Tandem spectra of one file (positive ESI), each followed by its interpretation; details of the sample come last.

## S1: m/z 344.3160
main peaks: 74.0601 [C3H8NO+] 134.0816 [C5H12NO3+] 344.3161 [C20H42NO3+ (precursor)]
other peaks: 56.0492 [C3H6N+] 57.0701 [C4H9+] 71.0856 [C5H11+] 85.1010 [C6H13+] 88.0756 [C4H10NO+] 116.0706 [C5H10NO2+] 202.8728 218.8652 220.8834 255.2330 [C16H31O2+] 278.9421 284.2913 290.9646 296.9522 308.9768 310.9621 314.9623 316.9566 326.2166
Assignment: The ion is C20H42NO3+. It comes off at 15.0 min. Energy setting: 32.

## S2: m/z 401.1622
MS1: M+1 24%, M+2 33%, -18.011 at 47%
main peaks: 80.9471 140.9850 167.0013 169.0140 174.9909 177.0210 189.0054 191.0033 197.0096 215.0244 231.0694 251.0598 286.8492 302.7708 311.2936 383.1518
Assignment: Unassigned. It comes off at 15.0 min. Energy setting: 32.

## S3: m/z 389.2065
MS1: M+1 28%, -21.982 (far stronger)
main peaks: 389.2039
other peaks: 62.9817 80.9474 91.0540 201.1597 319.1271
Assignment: Not annotated. It comes off at 15.0 min. Energy setting: 32.

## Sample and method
Organism: Homo sapiens
MS platform: Thermo Q Exactive HF-X Orbitrap
Study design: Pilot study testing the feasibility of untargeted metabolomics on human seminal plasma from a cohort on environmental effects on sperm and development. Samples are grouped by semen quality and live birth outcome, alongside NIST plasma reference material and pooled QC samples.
Birth outcome: Not-live birth
Clinical group: low semen quality
Material: seminal plasma
Sample: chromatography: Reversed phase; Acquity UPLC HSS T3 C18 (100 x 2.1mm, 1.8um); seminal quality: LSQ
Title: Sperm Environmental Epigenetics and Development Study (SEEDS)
